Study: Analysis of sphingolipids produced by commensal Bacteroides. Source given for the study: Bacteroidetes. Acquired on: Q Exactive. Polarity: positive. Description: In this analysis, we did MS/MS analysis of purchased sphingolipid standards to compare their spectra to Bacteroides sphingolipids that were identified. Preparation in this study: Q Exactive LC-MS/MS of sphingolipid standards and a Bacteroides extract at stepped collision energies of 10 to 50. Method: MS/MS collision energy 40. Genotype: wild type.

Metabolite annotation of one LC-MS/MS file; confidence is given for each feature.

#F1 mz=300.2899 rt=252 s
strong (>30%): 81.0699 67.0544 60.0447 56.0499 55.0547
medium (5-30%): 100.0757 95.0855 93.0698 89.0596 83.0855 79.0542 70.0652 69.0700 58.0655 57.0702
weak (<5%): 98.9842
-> Composition C18H38NO2+; not identified further. (p = 1.00).
Assigned peaks: 55.0547 C4H7+; 56.0499 C3H6N+; 57.0702 C4H9+; 58.0655 C3H8N+; 60.0447 C2H6NO+; 67.0544 C5H7+; 69.0700 C5H9+; 70.0652 C4H8N+; 79.0542 C6H7+; 81.0699 C6H9+; 83.0855 C6H11+; 93.0698 C7H9+; 95.0855 C7H11+; 100.0757 C5H10NO+

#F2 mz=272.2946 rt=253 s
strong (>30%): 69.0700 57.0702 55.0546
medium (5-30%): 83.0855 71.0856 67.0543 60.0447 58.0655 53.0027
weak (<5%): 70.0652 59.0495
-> Ion C17H38NO+, likely [M+H]+ of C17H37NO; structure open. (p = 0.98).
Assigned peaks: 55.0546 C4H7+; 57.0702 C4H9+; 58.0655 C3H8N+; 59.0495 C3H7O+; 60.0447 C2H6NO+; 67.0543 C5H7+; 69.0700 C5H9+; 70.0652 C4H8N+; 71.0856 C5H11+; 83.0855 C6H11+ (C11H27NO lost)

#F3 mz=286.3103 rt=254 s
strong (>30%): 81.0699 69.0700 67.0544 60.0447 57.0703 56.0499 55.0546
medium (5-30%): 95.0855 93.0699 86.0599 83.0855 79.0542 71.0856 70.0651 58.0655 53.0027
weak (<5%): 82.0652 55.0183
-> Composition C18H40NO+; not identified further. (p = 1.00).
Assigned peaks: 55.0546 C4H7+; 56.0499 C3H6N+; 57.0703 C4H9+; 58.0655 C3H8N+; 60.0447 C2H6NO+; 67.0544 C5H7+; 69.0700 C5H9+; 70.0651 C4H8N+; 71.0856 C5H11+; 81.0699 C6H9+; 83.0855 C6H11+; 95.0855 C7H11+ (C11H29NO lost)

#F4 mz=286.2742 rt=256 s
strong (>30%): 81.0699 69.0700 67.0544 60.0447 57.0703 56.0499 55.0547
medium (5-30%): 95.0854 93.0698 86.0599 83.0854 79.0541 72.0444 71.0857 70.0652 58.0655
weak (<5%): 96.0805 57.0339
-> Ion C17H36NO2+, likely [M+H]+ of C17H35NO2; structure open. (p = 0.92).
Assigned peaks: 55.0547 C4H7+; 56.0499 C3H6N+; 57.0339 C3H5O+; 57.0703 C4H9+; 58.0655 C3H8N+; 60.0447 C2H6NO+; 67.0544 C5H7+; 69.0700 C5H9+; 70.0652 C4H8N+; 71.0857 C5H11+; 72.0444 C3H6NO+; 79.0541 C6H7+; 81.0699 C6H9+; 83.0854 C6H11+; 86.0599 C4H8NO+; 93.0698 C7H9+ (C10H27NO2 lost); 95.0854 C7H11+ (C10H25NO2 lost); 96.0805 C6H10N+ (C11H26O2 lost)

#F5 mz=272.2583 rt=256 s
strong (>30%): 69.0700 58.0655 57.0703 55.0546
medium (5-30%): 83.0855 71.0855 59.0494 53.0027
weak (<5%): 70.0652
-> Ion C16H34NO2+, likely [M+H]+ of C16H33NO2; structure open. (p = 0.97).
Assigned peaks: 53.0027 C3HO+; 55.0546 C4H7+; 57.0703 C4H9+; 58.0655 C3H8N+; 59.0494 C3H7O+; 69.0700 C5H9+; 70.0652 C4H8N+; 71.0855 C5H11+; 83.0855 C6H11+ (C10H23NO2 lost)

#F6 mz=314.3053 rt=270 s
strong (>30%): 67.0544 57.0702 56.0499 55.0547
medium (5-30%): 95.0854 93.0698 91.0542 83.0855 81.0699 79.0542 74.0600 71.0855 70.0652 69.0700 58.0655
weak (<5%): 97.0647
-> Composition C19H40NO2+; not identified further. (p = 1.00).
Assigned peaks: 55.0547 C4H7+; 56.0499 C3H6N+; 57.0702 C4H9+; 58.0655 C3H8N+; 67.0544 C5H7+; 69.0700 C5H9+; 70.0652 C4H8N+; 71.0855 C5H11+; 74.0600 C3H8NO+; 79.0542 C6H7+; 81.0699 C6H9+; 83.0855 C6H11+; 91.0542 C7H7+; 93.0698 C7H9+; 95.0854 C7H11+; 97.0647 C6H9O+

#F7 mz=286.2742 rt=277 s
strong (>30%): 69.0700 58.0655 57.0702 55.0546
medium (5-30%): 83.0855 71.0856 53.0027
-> Ion C17H36NO2+, likely [M+H]+ of C17H35NO2; structure open. (p = 0.97).
Assigned peaks: 53.0027 C3HO+; 55.0546 C4H7+; 57.0702 C4H9+; 58.0655 C3H8N+; 69.0700 C5H9+; 71.0856 C5H11+; 83.0855 C6H11+

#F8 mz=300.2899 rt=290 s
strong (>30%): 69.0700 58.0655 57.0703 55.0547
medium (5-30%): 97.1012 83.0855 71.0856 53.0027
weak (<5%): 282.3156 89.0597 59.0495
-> Composition C18H38NO2+; not identified further. (p = 1.00).
Assigned peaks: 53.0027 C3HO+; 55.0547 C4H7+; 57.0703 C4H9+; 58.0655 C3H8N+; 59.0495 C3H7O+; 69.0700 C5H9+; 71.0856 C5H11+; 83.0855 C6H11+; 97.1012 C7H13+

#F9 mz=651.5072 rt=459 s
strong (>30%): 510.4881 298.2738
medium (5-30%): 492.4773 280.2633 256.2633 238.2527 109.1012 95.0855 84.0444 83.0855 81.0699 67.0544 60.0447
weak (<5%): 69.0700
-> Ion C34H72N2O7P+, likely [M+H]+ of C34H71N2O7P; structure open. Likely class: Organic phosphoric acids and derivatives. (p = 0.99).
Assigned peaks: 60.0447 C2H6NO+; 67.0544 C5H7+; 69.0700 C5H9+; 81.0699 C6H9+; 83.0855 C6H11+; 84.0444 C4H6NO+; 95.0855 C7H11+; 109.1012 C8H13+; 238.2527 C16H32N+; 256.2633 C16H34NO+; 280.2633 C18H34NO+; 298.2738 C18H36NO2+; 492.4773 C32H62NO2+ (C2H10NO5P lost); 510.4881 C32H64NO3+ (C2H8NO4P lost)

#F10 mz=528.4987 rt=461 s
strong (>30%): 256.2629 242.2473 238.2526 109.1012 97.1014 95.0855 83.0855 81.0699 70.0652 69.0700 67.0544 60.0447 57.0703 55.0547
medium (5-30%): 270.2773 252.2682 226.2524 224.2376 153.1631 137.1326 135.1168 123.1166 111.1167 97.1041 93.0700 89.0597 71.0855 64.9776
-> Composition C32H66NO4+; not identified further. Likely class: Sphingolipids. (p = 0.99).
Assigned peaks: 55.0547 C4H7+; 57.0703 C4H9+; 60.0447 C2H6NO+; 67.0544 C5H7+; 69.0700 C5H9+; 70.0652 C4H8N+; 71.0855 C5H11+; 81.0699 C6H9+; 83.0855 C6H11+; 93.0700 C7H9+; 95.0855 C7H11+; 97.1014 C7H13+; 109.1012 C8H13+; 111.1167 C8H15+; 123.1166 C9H15+; 135.1168 C10H15+; 137.1326 C10H17+; 153.1631 C11H21+; 224.2376 C15H30N+; 226.2524 C15H32N+; 238.2526 C16H32N+; 242.2473 C15H32NO+; 252.2682 C17H34N+; 256.2629 C16H34NO+

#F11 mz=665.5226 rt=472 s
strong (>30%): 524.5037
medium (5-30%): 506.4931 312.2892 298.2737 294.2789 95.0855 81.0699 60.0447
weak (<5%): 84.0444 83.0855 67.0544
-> Ion C35H74N2O7P+, likely [M+H]+ of C35H73N2O7P; structure open. Likely class: Organic phosphoric acids and derivatives. (p = 0.96).
Assigned peaks: 60.0447 C2H6NO+; 67.0544 C5H7+; 81.0699 C6H9+; 83.0855 C6H11+; 84.0444 C4H6NO+; 95.0855 C7H11+; 294.2789 C19H36NO+; 298.2737 C18H36NO2+; 312.2892 C19H38NO2+; 506.4931 C33H64NO2+ (C2H10NO5P lost); 524.5037 C33H66NO3+ (C2H8NO4P lost)

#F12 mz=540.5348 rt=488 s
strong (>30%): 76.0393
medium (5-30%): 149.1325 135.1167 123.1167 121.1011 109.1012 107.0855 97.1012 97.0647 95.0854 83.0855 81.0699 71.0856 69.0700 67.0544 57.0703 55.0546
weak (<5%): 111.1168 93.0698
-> Best formula C34H69NO3 as [M+H]+; not identified further.
Assigned peaks: 55.0546 C4H7+; 57.0703 C4H9+; 67.0544 C5H7+; 69.0700 C5H9+; 71.0856 C5H11+; 76.0393 C2H6NO2+; 81.0699 C6H9+; 83.0855 C6H11+; 93.0698 C7H9+; 95.0854 C7H11+; 97.0647 C6H9O+; 97.1012 C7H13+; 107.0855 C8H11+; 109.1012 C8H13+; 111.1168 C8H15+; 121.1011 C9H13+; 123.1167 C9H15+; 135.1167 C10H15+; 149.1325 C11H17+
